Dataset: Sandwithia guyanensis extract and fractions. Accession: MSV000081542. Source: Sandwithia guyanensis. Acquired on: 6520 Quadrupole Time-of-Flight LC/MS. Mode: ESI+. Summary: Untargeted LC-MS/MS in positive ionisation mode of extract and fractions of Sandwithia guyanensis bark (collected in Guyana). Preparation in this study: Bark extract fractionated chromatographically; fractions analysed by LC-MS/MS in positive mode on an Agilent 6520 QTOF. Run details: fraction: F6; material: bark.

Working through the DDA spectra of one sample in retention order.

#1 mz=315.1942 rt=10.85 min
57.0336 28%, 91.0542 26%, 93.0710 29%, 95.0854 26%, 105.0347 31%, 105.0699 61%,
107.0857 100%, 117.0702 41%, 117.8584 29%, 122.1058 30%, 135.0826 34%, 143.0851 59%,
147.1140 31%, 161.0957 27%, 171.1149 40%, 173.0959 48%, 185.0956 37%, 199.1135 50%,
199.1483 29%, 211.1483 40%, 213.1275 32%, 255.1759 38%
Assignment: The ion is C20H27O3+.
Peak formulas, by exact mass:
- 57.0336 C3H5O+
- 91.0542 C7H7+
- 95.0854 C7H11+
- 105.0699 C8H9+
- 107.0857 C8H11+
- 117.0702 C9H9+
- 143.0851 C11H11+
- 161.0957 C11H13O+
- 173.0959 C12H13O+
- 185.0956 C13H13O+
- 199.1483 C15H19+
- 211.1483 C16H19+
- 213.1275 C15H17O+

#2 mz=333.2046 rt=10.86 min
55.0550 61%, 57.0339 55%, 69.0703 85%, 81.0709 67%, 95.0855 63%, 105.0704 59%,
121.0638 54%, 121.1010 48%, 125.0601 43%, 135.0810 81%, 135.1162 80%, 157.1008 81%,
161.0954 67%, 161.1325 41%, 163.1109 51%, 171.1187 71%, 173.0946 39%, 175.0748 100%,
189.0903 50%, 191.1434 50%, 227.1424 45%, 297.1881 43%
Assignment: The ion is C20H29O4+.
Peak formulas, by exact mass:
- 55.0550 C4H7+
- 57.0339 C3H5O+
- 69.0703 C5H9+
- 81.0709 C6H9+
- 95.0855 C7H11+
- 105.0704 C8H9+
- 125.0601 C7H9O2+
- 135.0810 C9H11O+
- 135.1162 C10H15+
- 157.1008 C12H13+
- 161.0954 C11H13O+
- 161.1325 C12H17+
- 163.1109 C11H15O+
- 175.0748 C11H11O2+
- 189.0903 C12H13O2+
- 191.1434 C13H19O+
- 227.1424 C16H19O+

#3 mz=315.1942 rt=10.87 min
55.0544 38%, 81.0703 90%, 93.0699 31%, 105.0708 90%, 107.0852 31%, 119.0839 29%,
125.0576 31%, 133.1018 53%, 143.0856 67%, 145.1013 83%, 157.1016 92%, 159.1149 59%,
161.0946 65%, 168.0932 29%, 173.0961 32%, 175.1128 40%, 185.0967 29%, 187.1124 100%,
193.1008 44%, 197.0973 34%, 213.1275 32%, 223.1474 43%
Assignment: The ion is C20H27O3+.
Peak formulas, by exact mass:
- 55.0544 C4H7+
- 81.0703 C6H9+
- 93.0699 C7H9+
- 105.0708 C8H9+
- 107.0852 C8H11+
- 133.1018 C10H13+
- 143.0856 C11H11+
- 145.1013 C11H13+
- 157.1016 C12H13+
- 168.0932 C13H12+•
- 173.0961 C12H13O+
- 175.1128 C12H15O+
- 185.0967 C13H13O+
- 187.1124 C13H15O+
- 213.1275 C15H17O+
- 223.1474 C17H19+

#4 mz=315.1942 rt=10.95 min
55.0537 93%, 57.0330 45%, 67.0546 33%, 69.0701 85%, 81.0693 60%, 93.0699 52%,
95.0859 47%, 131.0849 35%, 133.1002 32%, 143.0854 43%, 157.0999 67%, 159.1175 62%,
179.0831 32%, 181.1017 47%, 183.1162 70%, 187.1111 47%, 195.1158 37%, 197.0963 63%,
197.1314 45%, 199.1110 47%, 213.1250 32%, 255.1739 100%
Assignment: The ion is C20H27O3+.
Peak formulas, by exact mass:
- 55.0537 C4H7+
- 57.0330 C3H5O+
- 67.0546 C5H7+
- 69.0701 C5H9+
- 81.0693 C6H9+
- 93.0699 C7H9+
- 95.0859 C7H11+
- 131.0849 C10H11+
- 143.0854 C11H11+
- 159.1175 C12H15+
- 181.1017 C14H13+
- 183.1162 C14H15+
- 187.1111 C13H15O+
- 197.0963 C14H13O+
- 199.1110 C14H15O+
- 255.1739 C18H23O+

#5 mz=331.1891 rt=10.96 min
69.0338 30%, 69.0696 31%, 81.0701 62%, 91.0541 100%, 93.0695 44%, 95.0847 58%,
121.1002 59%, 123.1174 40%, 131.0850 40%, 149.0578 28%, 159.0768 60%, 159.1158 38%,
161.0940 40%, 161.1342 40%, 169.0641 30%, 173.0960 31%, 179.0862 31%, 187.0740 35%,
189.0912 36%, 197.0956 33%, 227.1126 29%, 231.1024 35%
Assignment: The ion is C20H27O4+.
Peak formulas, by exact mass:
- 69.0338 C4H5O+
- 69.0696 C5H9+
- 81.0701 C6H9+
- 91.0541 C7H7+
- 93.0695 C7H9+
- 95.0847 C7H11+
- 123.1174 C9H15+
- 131.0850 C10H11+
- 169.0641 C12H9O+
- 173.0960 C12H13O+
- 179.0862 C14H11+
- 189.0912 C12H13O2+
- 197.0956 C14H13O+
- 231.1024 C14H15O3+

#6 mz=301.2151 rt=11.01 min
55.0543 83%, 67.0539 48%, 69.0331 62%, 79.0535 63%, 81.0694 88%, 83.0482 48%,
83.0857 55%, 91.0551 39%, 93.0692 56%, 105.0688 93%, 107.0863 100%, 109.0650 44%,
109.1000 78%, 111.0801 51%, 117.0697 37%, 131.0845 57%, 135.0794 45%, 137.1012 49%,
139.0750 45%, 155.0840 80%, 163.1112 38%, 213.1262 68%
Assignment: The ion is C20H29O2+.
Peak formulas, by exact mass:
- 55.0543 C4H7+
- 67.0539 C5H7+
- 69.0331 C4H5O+
- 79.0535 C6H7+
- 81.0694 C6H9+
- 83.0857 C6H11+
- 91.0551 C7H7+
- 93.0692 C7H9+
- 107.0863 C8H11+
- 109.0650 C7H9O+
- 111.0801 C7H11O+
- 117.0697 C9H9+
- 139.0750 C8H11O2+
- 163.1112 C11H15O+
Candidates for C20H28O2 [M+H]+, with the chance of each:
- Norgesterone, C=CC1(O)CCC2C3CCC4=C(CCC(=O)C4)C3CCC21C, p=9%
- Norvinisterone, C=CC1(O)CCC2C3CCC4=CC(=O)CCC4C3CCC21C, p=7%
- C=CC1CC2C3CCC4=CC(=O)CCC4C3CCC2(C)C1O, p=7%
- something else, p=77%

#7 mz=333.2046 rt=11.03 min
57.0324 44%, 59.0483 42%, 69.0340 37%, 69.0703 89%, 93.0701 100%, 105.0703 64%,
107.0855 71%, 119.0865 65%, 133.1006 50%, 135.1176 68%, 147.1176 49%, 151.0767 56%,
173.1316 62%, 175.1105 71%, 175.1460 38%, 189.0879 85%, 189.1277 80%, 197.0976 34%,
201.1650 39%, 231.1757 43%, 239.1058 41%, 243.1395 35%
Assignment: The ion is C20H29O4+.
Peak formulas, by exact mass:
- 59.0483 C3H7O+
- 69.0340 C4H5O+
- 69.0703 C5H9+
- 93.0701 C7H9+
- 105.0703 C8H9+
- 107.0855 C8H11+
- 119.0865 C9H11+
- 133.1006 C10H13+
- 135.1176 C10H15+
- 147.1176 C11H15+
- 173.1316 C13H17+
- 189.1277 C13H17O+

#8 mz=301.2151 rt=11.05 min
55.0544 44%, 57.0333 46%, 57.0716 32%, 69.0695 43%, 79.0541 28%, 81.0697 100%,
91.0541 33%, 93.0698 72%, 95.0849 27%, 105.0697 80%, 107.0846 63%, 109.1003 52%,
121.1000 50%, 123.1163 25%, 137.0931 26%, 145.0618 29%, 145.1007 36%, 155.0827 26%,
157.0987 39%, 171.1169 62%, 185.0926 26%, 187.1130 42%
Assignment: The ion is C20H29O2+.
Peak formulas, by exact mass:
- 55.0544 C4H7+
- 57.0333 C3H5O+
- 69.0695 C5H9+
- 79.0541 C6H7+
- 81.0697 C6H9+
- 91.0541 C7H7+
- 93.0698 C7H9+
- 95.0849 C7H11+
- 105.0697 C8H9+
- 107.0846 C8H11+
- 109.1003 C8H13+
- 123.1163 C9H15+
- 145.1007 C11H13+
- 171.1169 C13H15+

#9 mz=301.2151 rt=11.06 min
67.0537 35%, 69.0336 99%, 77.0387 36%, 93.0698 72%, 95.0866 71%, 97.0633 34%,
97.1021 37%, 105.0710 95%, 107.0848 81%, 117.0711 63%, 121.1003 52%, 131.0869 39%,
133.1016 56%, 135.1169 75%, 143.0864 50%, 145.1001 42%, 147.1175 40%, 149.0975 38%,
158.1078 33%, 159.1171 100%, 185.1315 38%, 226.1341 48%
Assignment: The ion is C20H29O2+.
Peak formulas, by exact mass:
- 67.0537 C5H7+
- 69.0336 C4H5O+
- 77.0387 C6H5+
- 93.0698 C7H9+
- 97.1021 C7H13+
- 107.0848 C8H11+
- 133.1016 C10H13+
- 135.1169 C10H15+
- 143.0864 C11H11+
- 147.1175 C11H15+
- 159.1171 C12H15+

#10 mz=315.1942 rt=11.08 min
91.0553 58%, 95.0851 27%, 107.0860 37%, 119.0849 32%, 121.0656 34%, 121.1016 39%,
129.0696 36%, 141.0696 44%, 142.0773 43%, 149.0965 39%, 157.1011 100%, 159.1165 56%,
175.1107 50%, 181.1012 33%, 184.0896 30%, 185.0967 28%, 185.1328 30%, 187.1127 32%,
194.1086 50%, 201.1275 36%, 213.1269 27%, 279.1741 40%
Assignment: The ion is C20H27O3+.
Peak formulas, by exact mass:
- 95.0851 C7H11+
- 107.0860 C8H11+
- 119.0849 C9H11+
- 121.0656 C8H9O+
- 129.0696 C10H9+
- 141.0696 C11H9+
- 142.0773 C11H10+•
- 149.0965 C10H13O+
- 157.1011 C12H13+
- 159.1165 C12H15+
- 181.1012 C14H13+
- 185.0967 C13H13O+
- 185.1328 C14H17+
- 187.1127 C13H15O+
- 194.1086 C15H14+•
- 201.1275 C14H17O+
- 213.1269 C15H17O+
- 279.1741 C20H23O+
Candidates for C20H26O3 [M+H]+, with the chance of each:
- 4-Oxoretinoic acid, CC(C=CC1=C(C)C(=O)CCC1(C)C)=CC=CC(C)=CC(=O)O, p=24%
- CC(C)c1ccc2c(c1)C(=O)CC1C(C)(C(=O)O)CCCC21C, p=5%
- something else, p=71%

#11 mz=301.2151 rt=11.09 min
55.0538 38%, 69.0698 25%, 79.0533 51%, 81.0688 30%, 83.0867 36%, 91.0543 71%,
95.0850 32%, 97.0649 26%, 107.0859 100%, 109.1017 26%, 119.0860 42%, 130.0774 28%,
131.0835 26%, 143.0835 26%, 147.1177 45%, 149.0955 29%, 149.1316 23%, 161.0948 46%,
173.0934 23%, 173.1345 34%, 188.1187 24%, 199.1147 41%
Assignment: The ion is C20H29O2+.
Peak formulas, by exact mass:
- 55.0538 C4H7+
- 69.0698 C5H9+
- 79.0533 C6H7+
- 91.0543 C7H7+
- 95.0850 C7H11+
- 97.0649 C6H9O+
- 107.0859 C8H11+
- 109.1017 C8H13+
- 119.0860 C9H11+
- 130.0774 C10H10+•
- 147.1177 C11H15+
- 149.0955 C10H13O+
- 149.1316 C11H17+
- 188.1187 C13H16O+•
Candidates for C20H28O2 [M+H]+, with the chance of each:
- Etynodiol, C#CC1(O)CCC2C3CCC4=CC(O)CCC4C3CCC21C, p=23%
- Norgesterone, C=CC1(O)CCC2C3CCC4=C(CCC(=O)C4)C3CCC21C, p=5%
- something else, p=72%

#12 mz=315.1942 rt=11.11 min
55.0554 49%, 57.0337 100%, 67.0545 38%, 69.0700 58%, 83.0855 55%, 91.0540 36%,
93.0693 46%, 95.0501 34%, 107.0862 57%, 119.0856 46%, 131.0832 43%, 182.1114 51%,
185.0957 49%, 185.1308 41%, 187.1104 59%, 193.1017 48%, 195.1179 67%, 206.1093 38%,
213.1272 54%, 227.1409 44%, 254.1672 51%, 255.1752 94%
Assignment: The ion is C20H27O3+.
Peak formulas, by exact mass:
- 57.0337 C3H5O+
- 67.0545 C5H7+
- 69.0700 C5H9+
- 83.0855 C6H11+
- 91.0540 C7H7+
- 93.0693 C7H9+
- 95.0501 C6H7O+
- 107.0862 C8H11+
- 119.0856 C9H11+
- 185.0957 C13H13O+
- 213.1272 C15H17O+
- 254.1672 C18H22O+•
- 255.1752 C18H23O+

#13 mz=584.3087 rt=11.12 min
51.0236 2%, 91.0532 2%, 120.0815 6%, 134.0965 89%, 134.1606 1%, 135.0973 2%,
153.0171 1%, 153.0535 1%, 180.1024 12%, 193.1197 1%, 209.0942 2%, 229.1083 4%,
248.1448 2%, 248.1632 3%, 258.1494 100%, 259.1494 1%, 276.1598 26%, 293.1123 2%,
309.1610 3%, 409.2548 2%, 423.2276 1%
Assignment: The ion is C35H42N3O5+.
Peak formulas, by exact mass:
- 120.0815 C8H10N+
- 134.0965 C9H12N+
- 180.1024 C10H14NO2+
- 258.1494 C16H20NO2+
- 276.1598 C16H22NO3+

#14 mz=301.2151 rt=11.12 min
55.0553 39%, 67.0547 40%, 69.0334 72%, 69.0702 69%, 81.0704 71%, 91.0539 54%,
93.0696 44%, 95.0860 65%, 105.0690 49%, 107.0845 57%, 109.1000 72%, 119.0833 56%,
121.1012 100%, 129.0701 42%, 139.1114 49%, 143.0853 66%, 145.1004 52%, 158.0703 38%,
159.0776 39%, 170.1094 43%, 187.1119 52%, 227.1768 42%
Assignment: The ion is C20H29O2+.
Peak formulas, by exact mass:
- 67.0547 C5H7+
- 69.0334 C4H5O+
- 69.0702 C5H9+
- 81.0704 C6H9+
- 91.0539 C7H7+
- 93.0696 C7H9+
- 95.0860 C7H11+
- 105.0690 C8H9+
- 129.0701 C10H9+
- 139.1114 C9H15O+
- 143.0853 C11H11+
- 145.1004 C11H13+
- 170.1094 C13H14+•
- 187.1119 C13H15O+

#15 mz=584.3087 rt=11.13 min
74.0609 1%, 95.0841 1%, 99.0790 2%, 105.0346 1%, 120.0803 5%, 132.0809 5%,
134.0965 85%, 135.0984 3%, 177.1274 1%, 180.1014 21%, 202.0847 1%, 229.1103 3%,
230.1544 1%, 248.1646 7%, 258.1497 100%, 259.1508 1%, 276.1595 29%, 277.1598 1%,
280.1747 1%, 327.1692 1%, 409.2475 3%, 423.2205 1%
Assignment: The ion is C35H42N3O5+. Class: Peptidomimetics.
Peak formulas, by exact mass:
- 120.0803 C8H10N+
- 132.0809 C9H10N+
- 134.0965 C9H12N+
- 180.1014 C10H14NO2+
- 248.1646 C15H22NO2+
- 258.1497 C16H20NO2+
- 276.1595 C16H22NO3+

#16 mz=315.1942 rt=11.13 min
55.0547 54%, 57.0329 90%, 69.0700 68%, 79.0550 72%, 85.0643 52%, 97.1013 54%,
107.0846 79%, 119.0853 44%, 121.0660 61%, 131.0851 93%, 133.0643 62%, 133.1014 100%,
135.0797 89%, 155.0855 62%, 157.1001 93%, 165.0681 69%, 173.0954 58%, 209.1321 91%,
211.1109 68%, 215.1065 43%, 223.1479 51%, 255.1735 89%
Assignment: The ion is C20H27O3+.
Peak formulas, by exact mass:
- 55.0547 C4H7+
- 57.0329 C3H5O+
- 69.0700 C5H9+
- 79.0550 C6H7+
- 85.0643 C5H9O+
- 97.1013 C7H13+
- 119.0853 C9H11+
- 131.0851 C10H11+
- 133.0643 C9H9O+
- 133.1014 C10H13+
- 135.0797 C9H11O+
- 155.0855 C12H11+
- 173.0954 C12H13O+
- 209.1321 C16H17+
- 211.1109 C15H15O+
- 215.1065 C14H15O2+
- 223.1479 C17H19+
- 255.1735 C18H23O+

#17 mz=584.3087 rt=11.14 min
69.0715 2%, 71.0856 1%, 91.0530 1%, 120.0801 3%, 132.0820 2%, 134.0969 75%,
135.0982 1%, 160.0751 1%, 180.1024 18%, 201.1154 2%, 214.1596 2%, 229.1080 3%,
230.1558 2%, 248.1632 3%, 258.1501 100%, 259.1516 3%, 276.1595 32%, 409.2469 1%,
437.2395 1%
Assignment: The ion is C35H42N3O5+. Class: Peptidomimetics.
Peak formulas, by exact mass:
- 134.0969 C9H12N+
- 180.1024 C10H14NO2+
- 258.1501 C16H20NO2+
- 276.1595 C16H22NO3+

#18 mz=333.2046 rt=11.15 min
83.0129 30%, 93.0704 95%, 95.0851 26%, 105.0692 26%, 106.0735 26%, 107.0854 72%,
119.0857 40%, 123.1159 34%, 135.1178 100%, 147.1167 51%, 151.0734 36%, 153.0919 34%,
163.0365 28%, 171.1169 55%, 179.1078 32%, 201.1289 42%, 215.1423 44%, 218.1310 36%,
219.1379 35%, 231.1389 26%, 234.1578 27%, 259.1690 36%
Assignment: The ion is C20H29O4+.
Peak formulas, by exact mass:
- 83.0129 C4H3O2+
- 93.0704 C7H9+
- 95.0851 C7H11+
- 105.0692 C8H9+
- 107.0854 C8H11+
- 119.0857 C9H11+
- 123.1159 C9H15+
- 135.1178 C10H15+
- 147.1167 C11H15+
- 153.0919 C9H13O2+
- 171.1169 C13H15+
- 215.1423 C15H19O+
- 218.1310 C14H18O2+•
- 219.1379 C14H19O2+
- 231.1389 C15H19O2+
- 259.1690 C17H23O2+

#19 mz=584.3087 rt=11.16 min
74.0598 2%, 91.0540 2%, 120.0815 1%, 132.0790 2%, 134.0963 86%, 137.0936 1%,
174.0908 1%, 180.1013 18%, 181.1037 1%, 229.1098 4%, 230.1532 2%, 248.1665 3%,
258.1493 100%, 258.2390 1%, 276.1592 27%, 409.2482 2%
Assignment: The ion is C35H42N3O5+. Class: Peptidomimetics.
Peak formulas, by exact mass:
- 134.0963 C9H12N+
- 180.1013 C10H14NO2+
- 258.1493 C16H20NO2+
- 276.1592 C16H22NO3+

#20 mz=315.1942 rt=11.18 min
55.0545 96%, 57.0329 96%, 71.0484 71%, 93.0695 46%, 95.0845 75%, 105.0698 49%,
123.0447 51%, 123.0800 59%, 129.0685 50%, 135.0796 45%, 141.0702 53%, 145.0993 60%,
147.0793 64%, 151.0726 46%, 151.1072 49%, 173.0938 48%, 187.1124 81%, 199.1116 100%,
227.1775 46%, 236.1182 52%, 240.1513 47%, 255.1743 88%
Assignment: The ion is C20H27O3+.
Peak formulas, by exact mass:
- 55.0545 C4H7+
- 57.0329 C3H5O+
- 71.0484 C4H7O+
- 93.0695 C7H9+
- 105.0698 C8H9+
- 123.0447 C7H7O2+
- 123.0800 C8H11O+
- 135.0796 C9H11O+
- 141.0702 C11H9+
- 187.1124 C13H15O+
- 199.1116 C14H15O+
- 240.1513 C17H20O+•
- 255.1743 C18H23O+
Candidates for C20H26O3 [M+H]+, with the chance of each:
- Estradiol acetate, CC(=O)Oc1ccc2c(c1)CCC1C2CCC2(C)C(O)CCC12, p=9%
- 12-Oxograndiflorenic acid, C=C1CC23CCC4C(C)(C(=O)O)CCCC4(C)C2=CC(=O)C1C3, p=5%
- something else, p=86%
